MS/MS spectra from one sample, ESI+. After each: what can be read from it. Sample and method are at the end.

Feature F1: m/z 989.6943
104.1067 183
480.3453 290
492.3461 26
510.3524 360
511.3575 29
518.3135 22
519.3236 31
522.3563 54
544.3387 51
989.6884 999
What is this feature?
Unassigned.

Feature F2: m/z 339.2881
57.0335 601 C3H5O+
57.0703 694 C4H9+
67.0546 630 C5H7+
69.0696 845 C5H9+
81.0700 849 C6H9+
83.0853 999 C6H11+
95.0856 715 C7H11+
97.1009 785 C7H13+
109.1008 597 C8H13+
339.2881 751 precursor
Which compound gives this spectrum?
C21H39O3+; most likely C21H40O4 as [M+H-H2O]+. No structure assigned. Likely class: Glycerolipids. Confidence 0.96.

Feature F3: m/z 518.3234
86.0963 190 C5H12N+
104.1069 999 C5H14NO+
124.0746 37
146.9809 83 C2H5NaO4P+
184.0718 58
313.2726 59 C19H37O3+
459.2462 867 C21H41NaO7P+ loss of C3H9N
460.2491 65
500.3774 94
518.3193 428 precursor
Annotation?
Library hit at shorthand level: LPC 16:0 | C24H50NO7P | [M+Na]+. Compound class: lysophosphatidylcholine. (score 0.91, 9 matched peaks).

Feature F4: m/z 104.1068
44.0493 46 C2H6N+ loss of C3H8O
45.0339 577 C2H5O+ loss of C3H9N
45.0574 78
58.0658 287 C3H8N+ dimethyliminium
60.0812 999 C3H10N+ protonated trimethylamine
86.0946 38
104.1055 222 precursor
Best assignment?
C5H14NO, seen as [M]+; assigned to Choline, C[N+](C)(C)CCO. Likely class: Organonitrogen compounds. Confidence 0.96.
Candidates for C5H14NO [M]+, with the chance of each: Choline, C[N+](C)(C)CCO (96%); none of these (4%)

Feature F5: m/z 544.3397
86.0959 85 C5H12N+
104.1068 359 C5H14NO+
146.9806 88 C2H5NaO4P+
184.0725 999
485.2613 346 C23H43NaO7P+ loss of C3H9N
526.3302 36
Which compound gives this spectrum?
The ion is C26H52NNaO7P+. Likely class: Glycerophospholipids. Confidence 1.00.

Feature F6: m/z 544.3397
86.0961 144 C5H12N+
104.1068 528 C5H14NO+
146.9811 161 C2H5NaO4P+
184.0723 999
339.2858 48 C19H40NaO3+
485.2616 606 C23H43NaO7P+ loss of C3H9N
486.2648 50
544.3362 445 precursor
What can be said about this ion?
The ion is C26H52NNaO7P+. Likely class: Glycerophospholipids. Confidence 1.00.

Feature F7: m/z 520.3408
86.0963 36
104.1073 111 C5H14NO+
184.0729 999 C5H15NO4P+
502.3266 33
520.3442 106 precursor
What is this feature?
Fragments are those of a lysophosphatidylcholine. Mass fits LPC 18:2, C26H50NO7P, as [M+H]+.

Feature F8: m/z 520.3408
86.0964 46 C5H12N+
104.1072 108 C5H14NO+
184.0725 999 C5H15NO4P+
Best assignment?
[M+H]+ of LPC 18:2, C26H50NO7P (rule-based lipid annotation).

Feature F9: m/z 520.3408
86.0962 31
104.1073 174 C5H14NO+
184.0726 999 C5H15NO4P+
461.2516 33
502.3268 36
520.3398 135 precursor
Best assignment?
[M+H]+ of LPC 18:2, C26H50NO7P (rule-based lipid annotation).

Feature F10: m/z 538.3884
86.0969 70 C5H12N+
104.1071 999 C5H14NO+
184.0724 91 C5H15NO4P+
258.1085 824 C8H21NO6P+
259.1146 37
506.3586 661 C26H53NO6P+ loss of CH4O
507.3684 40
What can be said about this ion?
The ion is C27H57NO7P+. Likely class: Glycerophospholipids. Confidence 0.99.

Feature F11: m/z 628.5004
45.0343 292 C2H5O+
57.0701 121 C4H9+
71.0855 170 C5H11+
89.0597 999 C4H9O2+
133.0853 624 C6H13O3+
177.1108 467 C8H17O4+
221.1367 123
285.2760 181
611.4719 353 C32H67O10+ loss of NH3
628.4967 318 precursor
Annotation?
C32H70NO10+; most likely C32H66O10 as [M+NH4]+. No structure assigned. Likely class: Organooxygen compounds. Confidence 0.96.
Candidates for C32H66O10 [M+NH4]+, with the chance of each: CCCCCCCCCCCCCCOCCOCCOCCOCCOCCOCCOCCOCCOCCO (50%); none of these (50%)

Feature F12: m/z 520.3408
104.1067 160 C5H14NO+
184.0722 999 C5H15NO4P+
461.2510 33
502.3256 39
520.3394 127 precursor
What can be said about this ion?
LPC 18:2, C26H50NO7P, [M+H]+; lysophosphatidylcholine by its class-specific fragments.

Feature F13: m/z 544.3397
86.0966 90 C5H12N+
104.1067 487 C5H14NO+
146.9808 129 C2H5NaO4P+
184.0725 999
339.2862 41 C19H40NaO3+
485.2625 508 C23H43NaO7P+ loss of C3H9N
486.2642 37
544.3395 375 precursor
Best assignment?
The ion is C26H52NNaO7P+. Likely class: Glycerophospholipids. Confidence 1.00.

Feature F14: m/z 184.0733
45.0338 88 C2H5O+
60.0805 154 C3H10N+
71.0721 100
86.0960 999 C5H12N+ loss of H3PO4
98.9836 362 H4O4P+ loss of C5H11N
124.9993 824 C2H6O4P+ loss of C3H9N
184.0716 109 precursor
Annotation?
The ion is C5H15NO4P+. May be an in-source fragment. Confidence 1.00.

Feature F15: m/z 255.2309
43.0546 673 C3H7+
55.0547 241 C4H7+
57.0699 707 C4H9+
69.0700 999 C5H9+
71.0855 480 C5H11+
81.0703 191 C6H9+
83.0855 633 C6H11+
95.0853 466 C7H11+
97.1018 176 C7H13+
121.1013 253 C9H13+
Identity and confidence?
The ion is C16H31O2+. Likely class: Fatty Acyls. Confidence 1.00.

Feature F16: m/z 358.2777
67.0550 210 C5H7+
69.0703 254 C5H9+
76.0216 200 C2H6NS+
83.0855 318 C6H11+
87.0262 308 C4H7S+
95.0856 329 C7H11+
109.1012 202 C8H13+
254.2828 996 C17H36N+
312.2700 632 C19H38NS+ loss of CH2O2
358.2768 999 precursor
Which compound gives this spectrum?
C20H40NO2S+; most likely C20H39NO2S as [M+H]+. No structure assigned. Likely class: Carboxylic acids and derivatives. Confidence 0.92.
Candidates for C20H39NO2S [M+H]+, with the chance of each: CCCCCCCCCCCCCCCCC1NC(C(=O)O)CS1 (in silico) (23%); none of these (77%)

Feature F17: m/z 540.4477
45.0339 307 C2H5O+
57.0702 178 C4H9+
71.0857 159 C5H11+
85.1011 93 C6H13+
89.0597 999
133.0854 536
177.1111 161
285.2759 67
327.1997 124 C14H31O8+
523.4178 180 C28H59O8+ loss of NH3
What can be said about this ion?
C28H62NO8+; most likely C28H58O8 as [M+NH4]+. No structure assigned. Likely class: Organooxygen compounds. Confidence 0.95.
Candidates for C28H58O8 [M+NH4]+, with the chance of each: CCCCCCCCCCCCCCOCCOCCOCCOCCOCCOCCOCCO (52%); none of these (48%)

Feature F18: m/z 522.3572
60.0810 40 C3H10N+
86.0964 41 C5H12N+
104.1068 507 C5H14NO+
184.0724 999 C5H15NO4P+
185.0733 41
340.2485 34
504.3440 76 C26H51NO6P+ loss of H2O
522.3540 245 precursor
What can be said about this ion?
Level 3: LPC 18:1 | C26H52NO7P | [M+H]+.

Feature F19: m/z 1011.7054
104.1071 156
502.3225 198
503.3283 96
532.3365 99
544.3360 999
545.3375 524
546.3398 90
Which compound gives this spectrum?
Unknown.

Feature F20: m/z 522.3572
86.0963 50 C5H12N+
104.1068 435 C5H14NO+
184.0724 999 C5H15NO4P+
185.0752 38
504.3431 55 C26H51NO6P+ loss of H2O
522.3549 330 precursor
What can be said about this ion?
Fragments are those of a lysophosphatidylcholine. Mass fits LPC 18:1, C26H52NO7P, as [M+H]+.

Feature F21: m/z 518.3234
86.0963 149 C5H12N+
104.1069 999 C5H14NO+
146.9803 79
184.0731 36
313.2710 40
459.2470 878 C21H41NaO7P+ loss of C3H9N
460.2513 72
500.3766 68
518.3198 409 precursor
Which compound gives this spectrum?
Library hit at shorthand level: LPC 16:0 | C24H50NO7P | [M+Na]+. (lysophosphatidylcholine). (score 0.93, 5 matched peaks).

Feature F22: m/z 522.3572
60.0814 31
86.0963 59 C5H12N+
104.1068 513 C5H14NO+
184.0723 999 C5H15NO4P+
185.0752 82
504.3439 37
522.3600 286 precursor
Annotation?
Lipid: LPC 18:1 (C26H52NO7P, [M+H]+).

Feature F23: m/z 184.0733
45.0339 85 C2H5O+
60.0814 314 C3H10N+
71.0732 229
86.0965 999 C5H12N+ loss of H3PO4
98.9837 489 H4O4P+ loss of C5H11N
104.1063 35
124.9990 831 C2H6O4P+ loss of C3H9N
166.0627 51 C5H13NO3P+ loss of H2O
184.0717 193 precursor
Which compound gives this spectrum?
The ion is C5H15NO4P+. Confidence 1.00.

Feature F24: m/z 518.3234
86.0972 189 C5H12N+
104.1069 950 C5H14NO+
146.9809 104 C2H5NaO4P+
184.0725 40
313.2734 45 C19H37O3+
459.2474 999 C21H41NaO7P+ loss of C3H9N
460.2513 89
461.2630 49
500.3802 45
518.3224 413 precursor
Annotation?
C24H50NO7P, seen as [M+Na]+: LPC 16:0. Compound class: lysophosphatidylcholine. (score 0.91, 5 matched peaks).

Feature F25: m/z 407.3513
57.0701 92 C4H9+
67.0541 82 C5H7+
83.0854 105 C6H11+
95.0850 108 C7H11+
123.1152 66
147.1156 62 C11H15+
361.3451 104 C25H45O+ loss of CH2O2
371.3290 92 C26H43O+ loss of 2 H2O
389.3394 999 C26H45O2+ loss of H2O
390.3432 87
Best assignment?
The ion is C26H47O3+. Confidence 0.99.

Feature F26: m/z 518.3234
86.0971 136 C5H12N+
104.1072 999 C5H14NO+
146.9812 97 C2H5NaO4P+
184.0718 35
459.2475 757 C21H41NaO7P+ loss of C3H9N
460.2495 47
500.3788 50
518.3212 322 precursor
Best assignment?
LPC 16:0, C24H50NO7P, [M+Na]+ (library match). Compound class: lysophosphatidylcholine. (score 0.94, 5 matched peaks).

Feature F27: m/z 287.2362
69.0709 335
71.0864 416
105.0702 999 C8H9+
117.0695 328 C9H9+
131.0857 666 C10H11+
133.1001 374 C10H13+
171.1150 343
227.1775 353
269.2232 854
287.2358 601 precursor
Annotation?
The ion is C20H31O+. Confidence 1.00.

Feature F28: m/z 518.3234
86.0963 104 C5H12N+
104.1070 999 C5H14NO+
146.9815 99 C2H5NaO4P+
313.2716 33
459.2466 761 C21H41NaO7P+ loss of C3H9N
460.2502 56
518.3229 341 precursor
What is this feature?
C24H50NO7P, seen as [M+Na]+: LPC 16:0. Class: lysophosphatidylcholine. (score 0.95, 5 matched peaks).

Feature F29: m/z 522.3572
86.0959 63 C5H12N+
104.1069 752 C5H14NO+
184.0721 999 C5H15NO4P+
504.3441 63 C26H51NO6P+ loss of H2O
Annotation?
lysophosphatidylcholine; LPC 18:1; C26H52NO7P; [M+H]+.

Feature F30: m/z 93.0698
41.0386 55 C3H5+ loss of C4H4
51.0234 441 C4H3+ loss of C3H6
53.0388 42 C4H5+ loss of C3H4
65.0383 106 C5H5+ loss of C2H4
77.0387 999 C6H5+ loss of CH4
78.0467 47
91.0541 361
Best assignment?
The ion is C7H9+. Confidence 1.00.

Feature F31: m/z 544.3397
86.0967 109 C5H12N+
104.1071 271 C5H14NO+
146.9809 123 C2H5NaO4P+
184.0725 999
185.0756 33
339.2879 30
485.2619 358 C23H43NaO7P+ loss of C3H9N
544.3396 275 precursor
Identity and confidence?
The ion is C26H52NNaO7P+. Likely class: Glycerophospholipids. Confidence 1.00.

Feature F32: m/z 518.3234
86.0958 142 C5H12N+
104.1069 999 C5H14NO+
105.1104 37
146.9812 71 C2H5NaO4P+
313.2705 50
459.2476 902 C21H41NaO7P+ loss of C3H9N
460.2504 60
518.3233 369 precursor
Best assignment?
[M+Na]+ of LPC 16:0, C24H50NO7P; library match, given at the level the spectrum supports. Class: lysophosphatidylcholine. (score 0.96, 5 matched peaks).

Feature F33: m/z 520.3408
86.0963 36
104.1070 186 C5H14NO+
184.0722 999 C5H15NO4P+
520.3396 129 precursor
What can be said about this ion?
The ion is C26H51NO7P+. Likely class: Glycerophospholipids. Confidence 1.00.

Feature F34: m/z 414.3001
76.0396 999 C2H6NO2+
81.0701 460 C6H9+
85.0652 196 C5H9O+
145.1009 83 C11H13+
157.0995 94
159.1143 81
161.1311 135
321.2570 232 C24H33+ loss of C2H7NO3
339.2667 345 C24H35O+ loss of C2H5NO2
414.3018 163 precursor
Which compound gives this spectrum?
The ion is C26H40NO3+. Likely class: Steroids and steroid derivatives. Confidence 1.00.

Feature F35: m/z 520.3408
86.0963 35
100.1121 35
104.1066 151 C5H14NO+
184.0723 999 C5H15NO4P+
502.3297 32
520.3402 132 precursor
Annotation?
Lipid: LPC 18:2 (C26H50NO7P, [M+H]+).

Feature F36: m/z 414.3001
76.0395 999 C2H6NO2+
81.0700 395 C6H9+
85.0648 197 C5H9O+
157.0999 84 C12H13+
159.1164 110 C12H15+
161.1312 113 C12H17+
215.1773 84
321.2556 212
339.2664 336 C24H35O+ loss of C2H5NO2
414.2989 192 precursor
Which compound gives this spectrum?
The ion is C26H40NO3+. Likely class: Steroids and steroid derivatives. Confidence 1.00.

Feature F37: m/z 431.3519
57.0704 694 C4H9+
69.0702 177 C5H9+
71.0854 146 C5H11+
81.0696 184 C6H9+
83.0859 186 C6H11+
135.1136 166
389.3381 227
403.3550 250 C27H47O2+ loss of CO
413.3393 969 C28H45O2+ loss of H2O
431.3512 999 precursor
Annotation?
The ion is C28H47O3+. Confidence 0.90.

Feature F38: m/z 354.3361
55.0544 489 C4H7+
57.0703 648 C4H9+
69.0699 992 C5H9+
70.0652 448
81.0700 692 C6H9+
83.0853 999 C6H11+
95.0849 758 C7H11+
97.1009 833 C7H13+
109.1010 516 C8H13+
116.0702 884 C5H10NO2+
Annotation?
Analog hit: FA 22:1 amide | [M+H]+ | delta +15.9949 | +O. Formula C22H43NO2, [M+H]+. The scaffold is a hypothesis.

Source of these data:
Source: Homo sapiens
MS platform: 6545 Q-TOF LC/MS
Study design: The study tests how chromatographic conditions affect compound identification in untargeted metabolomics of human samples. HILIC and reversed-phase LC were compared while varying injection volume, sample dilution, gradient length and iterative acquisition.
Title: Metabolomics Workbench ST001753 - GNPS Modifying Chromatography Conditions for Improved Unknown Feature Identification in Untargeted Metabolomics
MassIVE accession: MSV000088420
